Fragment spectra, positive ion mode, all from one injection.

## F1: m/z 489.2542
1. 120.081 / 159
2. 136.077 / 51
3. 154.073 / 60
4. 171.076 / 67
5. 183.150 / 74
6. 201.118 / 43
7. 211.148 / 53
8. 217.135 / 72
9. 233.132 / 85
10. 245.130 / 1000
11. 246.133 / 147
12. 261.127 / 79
Composition C28H33N4O4+; not identified further. Likely class: Carboxylic acids and derivatives. Confidence 1.00. Elutes at 2.9 min.
Peak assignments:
- 245.130 C14H17N2O2+
- 217.135 C13H17N2O+
- 211.148 C16H19+
- 183.150 C10H19N2O+
- 171.076 C7H11N2O3+
- 136.077 C8H10NO+
- 120.081 C8H10N+

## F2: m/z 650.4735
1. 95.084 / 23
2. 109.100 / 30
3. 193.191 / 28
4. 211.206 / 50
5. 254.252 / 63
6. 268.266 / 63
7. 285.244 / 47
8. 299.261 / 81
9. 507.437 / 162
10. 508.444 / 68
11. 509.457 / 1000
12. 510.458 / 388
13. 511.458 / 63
Composition C34H69NO8P+; not identified further. Confidence 1.00. Elutes at 10.6 min.
Peak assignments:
- 509.457 C32H61O4+
- 299.261 C18H35O3+
- 285.244 C17H33O3+
- 268.266 C17H34NO+
- 254.252 C16H32NO+
- 211.206 C14H27O+

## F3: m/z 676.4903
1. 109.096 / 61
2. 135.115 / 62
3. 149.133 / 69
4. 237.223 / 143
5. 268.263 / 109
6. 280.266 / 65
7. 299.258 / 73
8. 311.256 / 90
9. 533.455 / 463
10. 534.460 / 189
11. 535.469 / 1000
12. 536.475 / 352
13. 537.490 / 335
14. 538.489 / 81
Likely formula C36H70NO8P ([M+H]+, ion C36H71NO8P+). Likely class: Glycerophospholipids. Confidence 0.99. Elutes at 10.8 min.
Peak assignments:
- 538.489 C33H64NO4+
- 537.490 C34H65O4+
- 299.258 C18H35O3+
- 280.266 C18H34NO+
- 268.263 C17H34NO+
- 237.223 C16H29O+
- 149.133 C11H17+

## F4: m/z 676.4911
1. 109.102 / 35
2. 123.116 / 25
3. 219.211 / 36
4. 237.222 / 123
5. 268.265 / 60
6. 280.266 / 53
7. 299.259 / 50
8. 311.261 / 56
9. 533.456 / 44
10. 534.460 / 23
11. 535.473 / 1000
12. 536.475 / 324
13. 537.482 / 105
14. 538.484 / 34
Composition C36H71NO8P+; not identified further. Likely class: Glycerophospholipids. Confidence 1.00. Elutes at 13.1 min.
Peak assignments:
- 535.473 C34H63O4+
- 311.261 C19H35O3+
- 299.259 C18H35O3+
- 280.266 C18H34NO+
- 268.265 C17H34NO+
- 237.222 C16H29O+

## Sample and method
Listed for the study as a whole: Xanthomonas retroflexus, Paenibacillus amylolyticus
Instrument: microTOF LC
Study design: Two co-isolated soil bacteria, Xanthomonas retroflexus and Paenibacillus amylolyticus, were spotted on agar alone or side by side. Agar plugs across the colonies and the interaction zone were extracted and analysed by LC-MS/MS metabolomics at 24 and 48 hours to see how the interaction changes the local chemistry.
Medium: 50% tryptic soy agar
Time: 48 h
Extract: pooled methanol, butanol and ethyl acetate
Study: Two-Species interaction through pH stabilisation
Keywords: Metabolomics, Bacteria
